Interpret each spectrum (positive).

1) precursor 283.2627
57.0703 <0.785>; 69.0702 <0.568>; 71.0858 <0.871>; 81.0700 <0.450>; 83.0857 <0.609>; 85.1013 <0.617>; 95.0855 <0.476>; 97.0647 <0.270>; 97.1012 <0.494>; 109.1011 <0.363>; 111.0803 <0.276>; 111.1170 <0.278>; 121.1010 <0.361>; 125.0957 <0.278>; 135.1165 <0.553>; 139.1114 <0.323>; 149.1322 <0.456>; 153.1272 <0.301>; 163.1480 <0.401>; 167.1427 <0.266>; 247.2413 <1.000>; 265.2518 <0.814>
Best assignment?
Ion formula C18H35O2+; adduct and structure open. Likely class: Fatty Acyls. Collision energy 28.

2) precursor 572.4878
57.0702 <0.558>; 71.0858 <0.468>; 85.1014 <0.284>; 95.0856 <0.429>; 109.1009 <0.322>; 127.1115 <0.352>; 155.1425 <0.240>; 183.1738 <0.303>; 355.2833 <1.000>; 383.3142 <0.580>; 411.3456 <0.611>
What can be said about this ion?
Lipid: TG 30:0 (C33H62O6, [M+NH4]+). Collision energy 28.

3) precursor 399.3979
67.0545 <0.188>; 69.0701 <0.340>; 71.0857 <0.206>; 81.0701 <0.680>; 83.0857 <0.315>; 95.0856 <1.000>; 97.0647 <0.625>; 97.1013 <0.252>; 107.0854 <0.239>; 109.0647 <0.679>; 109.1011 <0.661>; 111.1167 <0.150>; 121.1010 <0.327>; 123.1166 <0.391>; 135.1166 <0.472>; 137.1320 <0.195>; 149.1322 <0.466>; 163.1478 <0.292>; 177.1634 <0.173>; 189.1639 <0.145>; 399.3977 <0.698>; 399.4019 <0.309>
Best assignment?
Ion formula C29H51+; adduct and structure open. Likely class: Steroids and steroid derivatives. Collision energy 28.

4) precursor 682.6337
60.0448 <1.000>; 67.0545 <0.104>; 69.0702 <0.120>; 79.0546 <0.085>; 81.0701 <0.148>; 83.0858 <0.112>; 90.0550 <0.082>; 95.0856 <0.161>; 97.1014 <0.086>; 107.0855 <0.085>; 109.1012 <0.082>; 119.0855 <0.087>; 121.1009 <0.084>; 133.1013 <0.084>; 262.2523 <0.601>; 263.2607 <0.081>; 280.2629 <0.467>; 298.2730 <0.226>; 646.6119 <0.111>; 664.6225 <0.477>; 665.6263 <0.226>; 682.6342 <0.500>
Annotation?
Likely formula C42H83NO5 ([M+H]+, ion C42H84NO5+). Collision energy 28.

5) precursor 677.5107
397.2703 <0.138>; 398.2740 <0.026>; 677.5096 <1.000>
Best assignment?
Likely formula C42H70O5 ([M+Na]+, ion C42H70NaO5+). Likely class: Steroids and steroid derivatives. Another ion of the same compound would help confirm this. Collision energy 28.

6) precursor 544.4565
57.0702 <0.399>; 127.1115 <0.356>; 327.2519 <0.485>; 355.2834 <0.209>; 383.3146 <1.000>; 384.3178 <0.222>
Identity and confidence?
Ion formula C31H62NO6+; adduct and structure open. Likely class: Glycerolipids. Collision energy 28.

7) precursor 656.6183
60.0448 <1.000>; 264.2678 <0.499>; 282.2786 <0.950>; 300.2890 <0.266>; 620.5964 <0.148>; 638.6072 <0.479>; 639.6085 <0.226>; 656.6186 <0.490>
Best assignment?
Likely formula C40H81NO5 ([M+H]+, ion C40H82NO5+). Collision energy 28.

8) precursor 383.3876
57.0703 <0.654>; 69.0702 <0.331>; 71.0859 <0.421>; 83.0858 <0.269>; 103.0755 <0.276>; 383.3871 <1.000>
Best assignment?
Likely formula C25H50O2 ([M+H]+, ion C25H51O2+). Collision energy 28.
Ranked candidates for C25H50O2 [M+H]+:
  Methyl tetracosanoate, CCCCCCCCCCCCCCCCCCCCCCCC(=O)OC, p=38%
  Ethyl tricosanoate, CCCCCCCCCCCCCCCCCCCCCCC(=O)OCC, p=6%
  Pentacosanoic acid, CCCCCCCCCCCCCCCCCCCCCCCCC(=O)O, p=5%
  something else, p=51%

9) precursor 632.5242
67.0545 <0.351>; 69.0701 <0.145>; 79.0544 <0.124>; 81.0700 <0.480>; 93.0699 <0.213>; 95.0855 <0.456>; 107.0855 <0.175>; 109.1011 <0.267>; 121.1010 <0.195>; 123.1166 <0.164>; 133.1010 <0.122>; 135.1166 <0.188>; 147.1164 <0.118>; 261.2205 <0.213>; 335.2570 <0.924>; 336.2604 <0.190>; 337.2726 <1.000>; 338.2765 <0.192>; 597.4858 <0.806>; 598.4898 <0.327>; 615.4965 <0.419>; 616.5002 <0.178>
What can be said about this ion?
[M+NH4]+ of DG 18:2_18:3, C39H66O5 (rule-based lipid annotation). Collision energy 28.

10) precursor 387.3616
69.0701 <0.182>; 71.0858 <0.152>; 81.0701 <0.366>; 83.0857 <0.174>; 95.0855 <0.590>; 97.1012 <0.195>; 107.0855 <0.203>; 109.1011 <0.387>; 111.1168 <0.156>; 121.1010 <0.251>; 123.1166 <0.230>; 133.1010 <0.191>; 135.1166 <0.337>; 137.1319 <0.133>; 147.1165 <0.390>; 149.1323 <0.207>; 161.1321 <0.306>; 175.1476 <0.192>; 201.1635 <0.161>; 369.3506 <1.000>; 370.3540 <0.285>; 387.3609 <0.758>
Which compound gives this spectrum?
Likely formula C27H46O ([M+H]+, ion C27H47O+). Likely class: Steroids and steroid derivatives. Collision energy 28.
Ranked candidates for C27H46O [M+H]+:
  Cholestan-3-One, CC(C)CCCC(C)C1CCC2C3CCC4CC(=O)CCC4(C)C3CCC12C, p=29%
  CC(C)CCCC(C)C1CCC2C3CCC4CC(O)CCC45CC35CCC12C, p=5%
  something else, p=66%

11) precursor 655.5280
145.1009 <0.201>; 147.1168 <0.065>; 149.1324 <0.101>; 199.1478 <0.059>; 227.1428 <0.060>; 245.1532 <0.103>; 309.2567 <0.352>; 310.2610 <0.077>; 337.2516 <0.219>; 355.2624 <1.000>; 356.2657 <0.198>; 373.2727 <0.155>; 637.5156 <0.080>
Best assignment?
Ion formula C42H71O5+; adduct and structure open. Likely class: Steroids and steroid derivatives. Collision energy 28.

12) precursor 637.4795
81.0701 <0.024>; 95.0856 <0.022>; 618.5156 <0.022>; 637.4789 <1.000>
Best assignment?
Tentative composition C39H66NaO5+. Collision energy 28.

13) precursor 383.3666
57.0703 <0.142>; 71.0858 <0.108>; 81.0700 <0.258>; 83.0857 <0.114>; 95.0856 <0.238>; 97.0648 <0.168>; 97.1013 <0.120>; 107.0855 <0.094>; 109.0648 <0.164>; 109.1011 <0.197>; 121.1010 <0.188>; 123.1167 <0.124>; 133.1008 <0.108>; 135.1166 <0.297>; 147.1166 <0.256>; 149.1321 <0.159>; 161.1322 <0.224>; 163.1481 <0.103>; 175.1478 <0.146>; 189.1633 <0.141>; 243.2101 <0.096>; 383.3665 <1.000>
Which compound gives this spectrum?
Ion formula C28H47+; adduct and structure open. Collision energy 28.
Ranked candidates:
  Campesterol, CC(C)C(C)CCC(C)C1CCC2C3CC=C4CC(O)CCC4(C)C3CCC12C as [M+H-H2O]+, p=26%
  6alpha-hydroxycampestanol, CC(C)C(C)CCC(C)C1CCC2C3CC(O)C4CC(O)CCC4(C)C3CCC12C as [M+H-2H2O]+, p=4%
  something else, p=70%

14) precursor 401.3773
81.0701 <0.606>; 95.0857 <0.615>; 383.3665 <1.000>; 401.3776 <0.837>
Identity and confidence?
Ion formula C28H49O+; adduct and structure open. Likely class: Steroids and steroid derivatives. Collision energy 28.
Ranked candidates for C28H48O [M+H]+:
  Fungisterol, CC(C)C(C)CCC(C)C1CCC2C3=CCC4CC(O)CCC4(C)C3CCC21C, p=27%
  4alpha-methyl-5alpha-cholest-8-en-3beta-ol, CC(C)CCCC(C)C1CCC2C3=C(CCC21C)C1(C)CCC(O)C(C)C1CC3, p=9%
  CC(C)C(C)CCC(C)C1CCC2=C3CCC4CC(O)CCC4(C)C3CCC21C, p=8%
  CC(C)CCCC(C)C1CCC2C3=CCC4C(C)C(O)CCC4(C)C3CCC21C, p=7%
  5alpha-ergost-8(9)-en3beta-ol, CC(C)C(C)CCC(C)C1CCC2C3=C(CCC21C)C1(C)CCC(O)CC1CC3, p=7%
  something else, p=42%

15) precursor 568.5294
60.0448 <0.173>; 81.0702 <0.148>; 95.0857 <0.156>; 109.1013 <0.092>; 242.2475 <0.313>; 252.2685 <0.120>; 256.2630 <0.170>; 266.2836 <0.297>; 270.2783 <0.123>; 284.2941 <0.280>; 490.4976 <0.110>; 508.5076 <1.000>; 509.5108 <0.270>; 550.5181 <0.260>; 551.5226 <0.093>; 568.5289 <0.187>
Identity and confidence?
Likely formula C35H69NO4 ([M+H]+, ion C35H70NO4+). Likely class: Carboxylic acids and derivatives. Collision energy 28.

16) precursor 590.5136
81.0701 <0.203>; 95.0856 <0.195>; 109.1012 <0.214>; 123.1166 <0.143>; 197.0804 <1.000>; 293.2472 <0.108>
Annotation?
Tentative composition C37H68NO4+. Collision energy 28.

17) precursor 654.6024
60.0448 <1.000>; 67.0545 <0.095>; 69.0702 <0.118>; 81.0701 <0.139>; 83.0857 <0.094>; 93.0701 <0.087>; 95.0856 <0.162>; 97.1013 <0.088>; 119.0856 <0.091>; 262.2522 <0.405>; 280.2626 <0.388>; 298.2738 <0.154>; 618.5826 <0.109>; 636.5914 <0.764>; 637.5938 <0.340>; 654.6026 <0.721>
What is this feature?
Likely formula C40H79NO5 ([M+H]+, ion C40H80NO5+). Likely class: Sphingolipids. Collision energy 28.

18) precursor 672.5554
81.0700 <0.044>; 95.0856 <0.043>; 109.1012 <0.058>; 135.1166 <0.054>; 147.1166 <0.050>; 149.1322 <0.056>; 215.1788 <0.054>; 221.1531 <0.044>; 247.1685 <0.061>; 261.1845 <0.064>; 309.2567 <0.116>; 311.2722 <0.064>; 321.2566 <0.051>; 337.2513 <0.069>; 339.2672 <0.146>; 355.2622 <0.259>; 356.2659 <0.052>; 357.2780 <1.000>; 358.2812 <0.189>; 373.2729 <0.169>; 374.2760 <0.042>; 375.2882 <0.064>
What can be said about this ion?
Likely formula C42H70O5 ([M+NH4]+, ion C42H74NO5+). Likely class: Steroids and steroid derivatives. Collision energy 28.
Ranked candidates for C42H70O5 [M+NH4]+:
  CCCCCC=CCC=CCCCCCCCC(=O)OC1CCC2(C)C(CCC3C2CC(O)C2(C)C(C(C)CCC(=O)O)CCC32)C1, p=14%
  CCCCCC=CCC=CCCCCCCCC(=O)OC1CCC2(C)C(C1)CC(O)C1C2CCC2(C)C(C(C)CCC(=O)O)CCC12 (in silico), p=11%
  something else, p=75%

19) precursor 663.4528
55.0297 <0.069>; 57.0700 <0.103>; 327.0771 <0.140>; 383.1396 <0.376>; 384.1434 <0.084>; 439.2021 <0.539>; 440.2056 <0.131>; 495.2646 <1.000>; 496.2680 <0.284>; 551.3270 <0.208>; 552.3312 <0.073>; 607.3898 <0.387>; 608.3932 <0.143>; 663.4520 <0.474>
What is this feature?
[M+H]+, C42H63O4P, CC(C)(C)c1ccc(OP(=O)(Oc2ccc(C(C)(C)C)cc2C(C)(C)C)Oc2ccc(C(C)(C)C)cc2C(C)(C)C)c(C(C)(C)C)c1, Tris(2,4-di-tert-butylphenyl)phosphate [level 2]. (Organic acids and derivatives > Organic phosphoric acids and derivatives). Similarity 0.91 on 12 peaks. Collision energy 28.

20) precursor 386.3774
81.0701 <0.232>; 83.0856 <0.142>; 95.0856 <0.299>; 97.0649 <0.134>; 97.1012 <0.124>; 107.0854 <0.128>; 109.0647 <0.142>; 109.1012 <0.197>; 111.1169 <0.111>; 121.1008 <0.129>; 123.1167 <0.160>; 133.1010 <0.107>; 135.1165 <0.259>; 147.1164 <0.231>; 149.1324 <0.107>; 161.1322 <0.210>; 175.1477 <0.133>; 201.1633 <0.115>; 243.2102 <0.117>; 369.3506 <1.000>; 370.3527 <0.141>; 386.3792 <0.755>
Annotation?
Ion formula C27H48N+; adduct and structure open. Likely class: Steroids and steroid derivatives. Collision energy 28.

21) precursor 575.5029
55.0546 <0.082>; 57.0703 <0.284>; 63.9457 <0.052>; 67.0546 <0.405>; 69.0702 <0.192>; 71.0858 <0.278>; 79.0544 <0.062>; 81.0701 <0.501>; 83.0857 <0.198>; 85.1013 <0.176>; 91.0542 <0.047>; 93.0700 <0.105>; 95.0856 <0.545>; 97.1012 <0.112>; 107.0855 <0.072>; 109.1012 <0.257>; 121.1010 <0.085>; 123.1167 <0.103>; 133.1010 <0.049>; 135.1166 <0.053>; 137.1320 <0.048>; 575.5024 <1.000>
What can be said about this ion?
Ion formula C37H67O4+; adduct and structure open. Likely class: Glycerolipids. Collision energy 28.

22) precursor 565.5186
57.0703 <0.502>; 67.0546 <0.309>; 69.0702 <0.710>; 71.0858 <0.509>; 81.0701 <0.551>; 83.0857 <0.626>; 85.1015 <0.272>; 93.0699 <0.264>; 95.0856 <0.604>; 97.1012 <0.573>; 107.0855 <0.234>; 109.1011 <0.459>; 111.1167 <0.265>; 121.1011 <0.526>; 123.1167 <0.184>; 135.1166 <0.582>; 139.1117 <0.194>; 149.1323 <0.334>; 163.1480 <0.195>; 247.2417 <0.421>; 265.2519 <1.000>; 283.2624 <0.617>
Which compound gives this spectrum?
Ion formula C36H69O4+; adduct and structure open. Collision energy 28.

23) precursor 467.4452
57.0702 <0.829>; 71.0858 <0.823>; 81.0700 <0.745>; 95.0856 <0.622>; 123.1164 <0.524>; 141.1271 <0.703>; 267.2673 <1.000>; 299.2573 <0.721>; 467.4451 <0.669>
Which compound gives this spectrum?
C30H59O3+ fits the precursor and fragments; [M+H]+ of C30H58O3. Structure not assigned. Collision energy 28.

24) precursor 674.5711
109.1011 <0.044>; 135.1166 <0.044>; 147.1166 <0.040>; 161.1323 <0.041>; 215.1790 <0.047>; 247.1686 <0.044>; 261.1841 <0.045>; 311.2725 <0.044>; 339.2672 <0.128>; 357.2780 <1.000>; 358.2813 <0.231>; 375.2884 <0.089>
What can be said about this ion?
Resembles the [M+NH4]+ spectrum of *OC1CCC2(C)C(CCC3C2CC(=O)C2(C)C(C(C)CCC(=O)O)CCC32)C1 with * = one 18:1 acyl chain (m/z 672.5562); the precursor differs by +H2. 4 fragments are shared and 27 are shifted. Likely C42H72O5, observed as [M+NH4]+. Likely change: two more hydrogens (a reduced form). The scaffold is a hypothesis. Collision energy 28.

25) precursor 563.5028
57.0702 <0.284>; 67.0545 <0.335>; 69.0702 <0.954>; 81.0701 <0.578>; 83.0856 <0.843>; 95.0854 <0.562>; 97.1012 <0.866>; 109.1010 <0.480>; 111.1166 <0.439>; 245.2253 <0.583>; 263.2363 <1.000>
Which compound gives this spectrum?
Ion formula C36H67O4+; adduct and structure open. Collision energy 28.
